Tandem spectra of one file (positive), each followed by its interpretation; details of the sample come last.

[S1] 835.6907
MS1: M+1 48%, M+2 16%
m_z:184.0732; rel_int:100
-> Composition C46H96N2O8P+; not identified further. Likely class: Glycerophospholipids. Confidence 0.99. It comes off at 16.1 min. Energy setting: 30.
Peak formulas, by exact mass: 184.0732: C5H15NO4P+

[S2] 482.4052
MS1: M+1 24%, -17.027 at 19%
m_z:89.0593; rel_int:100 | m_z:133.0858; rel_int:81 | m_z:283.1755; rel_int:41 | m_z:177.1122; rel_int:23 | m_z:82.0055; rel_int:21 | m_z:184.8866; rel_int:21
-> C25H56NO7+; most likely C25H52O7 as [M+NH4]+. No structure assigned. Likely class: Organooxygen compounds. Confidence 0.92. It comes off at 16.0 min. Energy setting: 30.
Peak formulas, by exact mass: 283.1755: C12H27O7+; 82.0055: C4H2O2+•
Ranked candidates for C25H52O7 [M+NH4]+: CCCCCCCCCCCCCOCCOCCOCCOCCOCCOCCO, p=0.28; CCCCCCCCCCCC(C)OCCOCCOCCOCCOCCOCCO (in silico), p=0.06; not listed, p=0.66

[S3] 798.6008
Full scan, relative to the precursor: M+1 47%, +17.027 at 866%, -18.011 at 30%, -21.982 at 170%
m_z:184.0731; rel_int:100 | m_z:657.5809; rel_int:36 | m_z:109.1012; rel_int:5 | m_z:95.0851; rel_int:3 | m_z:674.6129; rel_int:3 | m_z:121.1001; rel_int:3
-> Composition C45H85NO8P+; not identified further. Likely class: Glycerophospholipids. Confidence 0.99. It comes off at 16.1 min. Energy setting: 30.
Peak formulas, by exact mass: 657.5809: C43H77O4+; 184.0731: C5H15NO4P+; 109.1012: C8H13+

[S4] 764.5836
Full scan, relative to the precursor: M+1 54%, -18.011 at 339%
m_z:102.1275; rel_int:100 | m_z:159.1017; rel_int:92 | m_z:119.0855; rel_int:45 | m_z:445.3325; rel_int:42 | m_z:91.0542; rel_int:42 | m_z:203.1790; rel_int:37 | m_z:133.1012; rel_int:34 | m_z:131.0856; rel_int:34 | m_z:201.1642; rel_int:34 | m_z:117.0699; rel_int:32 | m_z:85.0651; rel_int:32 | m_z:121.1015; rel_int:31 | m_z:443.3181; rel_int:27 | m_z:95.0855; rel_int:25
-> Composition C48H78NO6+; not identified further. Likely class: Glycerolipids. Confidence 0.91. It comes off at 16.0 min. Energy setting: 30.
Peak formulas, by exact mass: 445.3325: C31H43NO+•; 443.3181: C31H41NO+•; 203.1790: C15H23+; 201.1642: C15H21+; 159.1017: C8H15O3+; 133.1012: C10H13+; 131.0856: C10H11+; 121.1015: C9H13+; 119.0855: C9H11+; 117.0699: C9H9+; 95.0855: C7H11+; 91.0542: C7H7+; 85.0651: C5H9O+

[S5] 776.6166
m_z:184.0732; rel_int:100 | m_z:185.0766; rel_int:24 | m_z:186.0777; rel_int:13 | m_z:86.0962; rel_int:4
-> [M+H]+ of PC 35:0, C43H86NO8P. Confidence 0.96. It comes off at 16.0 min. Energy setting: 30.
Peak formulas, by exact mass: 184.0732: C5H15NO4P+

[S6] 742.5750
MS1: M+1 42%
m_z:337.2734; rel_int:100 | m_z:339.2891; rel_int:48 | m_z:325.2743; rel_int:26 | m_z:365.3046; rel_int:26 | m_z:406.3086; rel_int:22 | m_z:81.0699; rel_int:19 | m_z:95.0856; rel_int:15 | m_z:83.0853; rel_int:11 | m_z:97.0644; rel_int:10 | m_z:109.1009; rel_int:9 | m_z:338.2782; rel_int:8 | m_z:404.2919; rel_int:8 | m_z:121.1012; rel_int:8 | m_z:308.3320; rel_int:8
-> C42H81NO7P+; most likely C42H80NO7P as [M+H]+. No structure assigned. Likely class: Glycerophospholipids. Confidence 0.97. It comes off at 16.0 min. Energy setting: 30.
Peak formulas, by exact mass: 406.3086: C28H40NO+; 404.2919: C21H43NO4P+; 365.3046: C23H41O3+; 339.2891: C21H39O3+; 337.2734: C21H37O3+; 121.1012: C9H13+; 109.1009: C8H13+; 97.0644: C6H9O+; 95.0856: C7H11+; 83.0853: C6H11+; 81.0699: C6H9+

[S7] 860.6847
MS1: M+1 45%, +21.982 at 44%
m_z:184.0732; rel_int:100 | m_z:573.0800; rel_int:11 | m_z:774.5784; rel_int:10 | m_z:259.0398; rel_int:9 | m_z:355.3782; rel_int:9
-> No annotation. It comes off at 16.0 min. Energy setting: 30.

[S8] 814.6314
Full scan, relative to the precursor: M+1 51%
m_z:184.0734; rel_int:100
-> C46H89NO8P+; most likely C46H88NO8P as [M+H]+. No structure assigned. Likely class: Glycerophospholipids. Confidence 1.00. It comes off at 16.0 min. Energy setting: 30.
Peak formulas, by exact mass: 184.0734: C5H15NO4P+

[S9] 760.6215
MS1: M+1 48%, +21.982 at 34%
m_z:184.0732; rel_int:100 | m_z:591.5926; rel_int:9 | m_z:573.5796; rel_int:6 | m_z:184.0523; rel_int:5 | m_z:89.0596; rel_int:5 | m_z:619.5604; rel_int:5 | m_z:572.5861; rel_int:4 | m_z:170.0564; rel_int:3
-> Level 3: PC O-35:1 | C43H86NO7P | [M+H]+. Only the total of carbons and double bonds is known. It comes off at 16.0 min. Energy setting: 30.
Peak formulas, by exact mass: 184.0732: C5H15NO4P+

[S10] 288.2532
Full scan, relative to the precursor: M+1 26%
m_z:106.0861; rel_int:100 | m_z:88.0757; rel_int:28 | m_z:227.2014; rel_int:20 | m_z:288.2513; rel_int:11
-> [M+H]+ of C16H33NO3: Lauryl diethanolamide, CCCCCCCCCCCC(=O)N(CCO)CCO, or an isomer much like it. Likely class: Fatty Acyls. Confidence 0.99. It comes off at 16.0 min. Energy setting: 30.
Peak formulas, by exact mass: 288.2513: C16H34NO3+ (precursor); 106.0861: C4H12NO2+; 88.0757: C4H10NO+
Ranked candidates for C16H33NO3 [M+H]+: Lauryl diethanolamide, CCCCCCCCCCCC(=O)N(CCO)CCO, p=0.16; not listed, p=0.84

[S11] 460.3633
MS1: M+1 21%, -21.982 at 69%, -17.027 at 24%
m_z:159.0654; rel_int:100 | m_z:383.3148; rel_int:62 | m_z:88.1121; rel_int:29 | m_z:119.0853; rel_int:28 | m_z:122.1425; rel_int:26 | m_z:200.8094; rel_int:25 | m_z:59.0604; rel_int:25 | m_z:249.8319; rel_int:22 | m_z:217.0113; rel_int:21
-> Composition C25H50NO6+; not identified further. Confidence 0.97. It comes off at 16.0 min. Energy setting: 30.
Peak formulas, by exact mass: 383.3148: C23H43O4+ loss of C2H7NO2; 159.0654: C7H11O4+; 119.0853: C9H11+

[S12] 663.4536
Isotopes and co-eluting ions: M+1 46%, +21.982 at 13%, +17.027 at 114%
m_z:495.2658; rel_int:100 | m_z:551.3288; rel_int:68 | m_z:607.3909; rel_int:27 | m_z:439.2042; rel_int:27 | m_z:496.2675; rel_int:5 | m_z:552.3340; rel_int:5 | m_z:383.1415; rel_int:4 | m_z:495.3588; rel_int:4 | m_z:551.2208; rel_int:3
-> [M+H]+, C42H63O4P, CC(C)(C)c1ccc(OP(=O)(Oc2ccc(C(C)(C)C)cc2C(C)(C)C)Oc2ccc(C(C)(C)C)cc2C(C)(C)C)c(C(C)(C)C)c1, Tris(2,4-di-tert-butylphenyl)phosphate [level 2]. Class: Organic acids and derivatives > Organic phosphoric acids and derivatives. It comes off at 16.0 min. Energy setting: 30.
Peak formulas, by exact mass: 607.3909: C38H56O4P+ loss of C4H8; 551.3288: C34H48O4P+; 495.2658: C30H40O4P+

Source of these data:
Sample origin: Caenorhabditis elegans
Acquired on: Thermo Orbitrap ID-X Tribrid
Study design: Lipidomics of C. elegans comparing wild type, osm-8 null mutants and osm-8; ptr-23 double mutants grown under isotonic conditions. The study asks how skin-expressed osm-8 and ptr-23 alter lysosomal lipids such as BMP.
This injection: genotype: wild type; method: positive mode lipidomics, C18; medium: NGM plates with OP50, 51 mM NaCl; time: day 1 adult; material: whole worms (day 1 adults)
Study: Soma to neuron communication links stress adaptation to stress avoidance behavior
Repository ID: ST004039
